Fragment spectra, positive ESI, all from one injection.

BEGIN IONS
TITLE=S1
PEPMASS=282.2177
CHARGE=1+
251.176 999 C14H23N2O2+ (loss of CH5N)
265.192 304 C15H25N2O2+ (loss of NH3)
205.170 175 C13H21N2+ (loss of C2H7NO2)
233.165 128 C14H21N2O+ (loss of CH7NO)
164.107 73 C10H14NO+
121.101 49 C9H13+
163.148 45 C12H19+
195.081 40
167.085 33
END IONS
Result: Likely formula C15H24N2O2 ([M+NH4]+, ion C15H28N3O2+). RT = 553 s

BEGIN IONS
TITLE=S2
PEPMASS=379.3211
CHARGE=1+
379.321 999 precursor
109.101 378 C8H13+
123.117 228 C9H15+
95.086 180 C7H11+
83.086 128 C6H11+
151.148 127 C11H19+
149.133 118 C11H17+
121.101 115 C9H13+
97.101 105 C7H13+
81.070 101 C6H9+
END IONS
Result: Best ion formula, uncertain: C24H43O3+. RT = 666 s

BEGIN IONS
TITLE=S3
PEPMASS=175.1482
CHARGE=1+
175.148 999 precursor
119.086 380 C9H11+ (loss of C4H8)
133.101 374 C10H13+ (loss of C3H6)
147.117 241 C11H15+ (loss of C2H4)
105.070 203 C8H9+ (loss of C5H10)
81.070 130 C6H9+ (loss of C7H10)
95.086 126 C7H11+ (loss of C6H8)
93.070 126 C7H9+ (loss of C6H10)
91.054 125 C7H7+ (loss of C6H12)
157.101 94
END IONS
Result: The ion is C13H19+. RT = 563 s.
Structure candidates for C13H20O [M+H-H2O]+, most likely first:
- 2,5,5-trimethyl-1,3,6,7-tetrahydronaphthalen-2-ol, CC1(O)CC=C2C(=CCCC2(C)C)C1, p=12%
- CC1=CC2=CC(O)CC(C)(C)C2CC1 (in silico), p=3%
- something else, p=85%

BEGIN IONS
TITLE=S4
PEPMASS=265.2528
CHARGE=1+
265.253 999 precursor
123.081 232 C8H11O+
207.136 212
95.086 202 C7H11+
81.070 172 C6H9+
125.096 170 C8H13O+
109.101 169 C8H13+
247.242 158 C18H31+ (loss of H2O)
121.101 138 C9H13+
111.080 138 C7H11O+
END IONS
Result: The ion is C18H33O+. RT = 675 s

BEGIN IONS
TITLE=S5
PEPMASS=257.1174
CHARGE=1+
105.034 999 C7H5O+
257.117 379 precursor
109.101 212 C8H13+
240.098 192
95.086 151 C7H11+
123.080 142 C8H11O+
229.122 138 C15H17O2+ (loss of CO)
238.988 125
211.148 100
123.117 97
END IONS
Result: The ion is C16H17O3+. RT = 585 s

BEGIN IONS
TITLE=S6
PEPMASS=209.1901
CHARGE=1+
209.190 999 precursor
153.127 680 C10H17O+ (loss of C4H8)
135.117 447 C10H15+ (loss of C4H10O)
95.086 405 C7H11+
125.096 398 C8H13O+ (loss of C6H12)
84.960 363
107.086 343 C8H11+
121.101 272 C9H13+ (loss of C5H12O)
93.070 199 C7H9+
109.101 190 C8H13+
END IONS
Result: The ion is C14H25O+. RT = 569 s

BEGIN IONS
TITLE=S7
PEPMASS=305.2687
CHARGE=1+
89.060 999
151.097 350 C6H15O4+
247.094 184
133.086 182
85.101 147 C6H13+
91.054 138 C7H7+
213.241 79
107.070 78 C4H11O3+
92.058 72
95.086 56 C7H11+
END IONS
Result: Likely formula C17H36O4 ([M+H]+, ion C17H37O4+). Class: Organooxygen compounds. RT = 641 s.
Structure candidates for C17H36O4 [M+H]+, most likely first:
- 2-[2-(2-undecoxyethoxy)ethoxy]ethanol, CCCCCCCCCCCOCCOCCOCCO, p=47%
- something else, p=53%

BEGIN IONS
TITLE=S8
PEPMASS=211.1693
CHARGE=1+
95.086 999 C7H11+
175.148 794 C13H19+ (loss of 2 H2O)
109.101 597 C8H13+
81.070 448 C6H9+
83.086 382 C6H11+
133.101 357 C10H13+ (loss of C3H10O2)
119.086 341
193.159 300 C13H21O+ (loss of H2O)
97.101 274 C7H13+
93.070 233 C7H9+
END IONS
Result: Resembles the [M+H-H2O]+ spectrum of 3-hydroxylauric acid (CCCCCCCCCC(O)CC(=O)O, m/z 199.1693); the precursor differs by +C. Ion formula C13H23O2+. The scaffold is a hypothesis. RT = 562 s

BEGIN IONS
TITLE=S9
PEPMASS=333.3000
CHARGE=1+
89.060 999
151.097 564 C6H15O4+
85.101 402 C6H13+
109.101 206 C8H13+
133.086 177
95.086 99 C7H11+
91.054 94 C7H7+
151.148 73 C11H19+
123.117 63 C9H15+
241.272 58
END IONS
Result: The ion is C19H41O4+. Class: Organooxygen compounds. RT = 657 s

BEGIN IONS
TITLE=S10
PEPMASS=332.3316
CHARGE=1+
332.332 999 precursor
91.054 425 C7H7+
119.086 350 C9H11+
136.112 228 C9H14N+
240.269 127 C16H34N+ (loss of C7H8)
212.238 46 C14H30N+
97.065 37
169.086 35
95.086 34 C7H11+
113.060 31
END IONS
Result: The ion is C23H42N+. RT = 624 s

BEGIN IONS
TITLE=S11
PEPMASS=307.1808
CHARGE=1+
181.065 999 C13H9O+
307.182 336 precursor
198.091 226 C13H12NO+
238.123 104 C16H16NO+ (loss of C4H7N)
249.183 51
END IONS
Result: The ion is C20H23N2O+. RT = 576 s

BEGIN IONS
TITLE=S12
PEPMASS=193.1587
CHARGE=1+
193.159 999 precursor
175.148 858 C13H19+ (loss of H2O)
95.086 452 C7H11+ (loss of C6H10O)
133.101 348 C10H13+ (loss of C3H8O)
119.086 319 C9H11+ (loss of C4H10O)
81.070 290 C6H9+
109.101 257 C8H13+ (loss of C5H8O)
93.070 240 C7H9+
147.117 216 C11H15+ (loss of C2H6O)
149.133 188 C11H17+ (loss of C2H4O)
END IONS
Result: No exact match. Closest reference: FA 14:1 ([M+H-H2O]+ 209.1900), shifted by -16.0313 (-CH4). Ion formula C13H21O+. The formula is firmer than the structure. May be an in-source fragment of S8. RT = 562 s

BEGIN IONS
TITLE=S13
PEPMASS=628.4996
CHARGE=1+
89.060 999 C4H9O2+
133.086 658 C6H13O3+
177.112 218 C8H17O4+
85.101 170 C6H13+
611.474 83 C32H67O10+ (loss of NH3)
117.091 81 C6H13O2+
87.044 79 C4H7O2+
285.279 78 C18H37O2+
97.101 56 C7H13+
415.255 49 C18H39O10+
END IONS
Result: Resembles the [M+NH4]+ spectrum of Polidocanol (CCCCCCCCCCCCOCCOCCOCCOCCOCCOCCOCCOCCOCCO, m/z 600.4681); the precursor differs by +C2H4. Ion C32H70NO10+, neutral C32H66O10. Most simply C2H4 more (chain two carbons longer, or two methyls), position undetermined. The scaffold is a hypothesis. RT = 679 s

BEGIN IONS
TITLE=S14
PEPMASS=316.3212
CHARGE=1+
88.076 999
316.322 958 precursor
255.232 459
106.086 407
109.101 47 C8H13+
111.044 35
113.060 34
95.086 34
123.117 32
END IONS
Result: The ion is C19H42NO2+. RT = 595 s

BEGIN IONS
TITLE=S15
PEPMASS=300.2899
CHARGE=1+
282.279 999 C18H36NO+ (loss of H2O)
300.290 371 precursor
241.216 272 C15H29O2+ (loss of C3H9N)
89.060 134
100.076 124 C5H10NO+
133.086 80
109.101 74 C8H13+
283.175 61
95.086 58 C7H11+
265.216 58
END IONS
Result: Likely formula C18H37NO2 ([M+H]+, ion C18H38NO2+). RT = 591 s

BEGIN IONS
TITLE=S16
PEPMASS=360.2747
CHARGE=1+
227.201 999 C14H27O2+
160.097 920 C7H14NO3+
360.275 350 precursor
100.076 222 C5H10NO+
116.071 171 C5H10NO2+
128.071 89 C6H10NO2+
178.107 72 C7H16NO4+
97.065 58 C6H9O+
95.086 49 C7H11+
123.080 48 C8H11O+
END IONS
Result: The ion is C19H38NO5+. RT = 597 s

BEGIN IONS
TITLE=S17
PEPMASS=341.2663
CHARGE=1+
341.267 999 precursor
123.042 215
209.078 165
137.057 132
193.084 118
237.110 92
183.063 84
95.086 71 C7H11+
97.065 71 C6H9O+
197.078 61
END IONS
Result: Likely formula C18H38O4 ([M+Na]+, ion C18H38NaO4+). Another ion of the same compound would help confirm this. RT = 657 s

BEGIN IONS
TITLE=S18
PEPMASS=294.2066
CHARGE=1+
221.117 999 C13H17O3+ (loss of C4H11N)
203.107 357
161.096 299 C11H13O+
165.055 164 C9H9O3+
175.112 69 C12H15O+
236.097 61
179.107 61 C11H15O2+
90.977 53
277.181 32
115.076 31
END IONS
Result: The ion is C17H28NO3+. RT = 624 s

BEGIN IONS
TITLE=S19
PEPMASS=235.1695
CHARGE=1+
235.170 999 precursor
179.107 184 C11H15O2+ (loss of C4H8)
175.112 37 C12H15O+ (loss of C3H8O)
119.086 34 C9H11+
217.159 30 C15H21O+ (loss of H2O)
95.086 27 C7H11+
107.086 26 C8H11+
133.101 25 C10H13+
123.081 22 C8H11O+
121.101 20 C9H13+
END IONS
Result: Likely formula C15H22O2 ([M+H]+, ion C15H23O2+). RT = 620 s

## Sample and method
Source given for the study: environmental samples
Instrument: Q Exactive
Run details: material: seawater dissolved organic matter extract; extract: PPL solid-phase extraction, methanol eluate
Study: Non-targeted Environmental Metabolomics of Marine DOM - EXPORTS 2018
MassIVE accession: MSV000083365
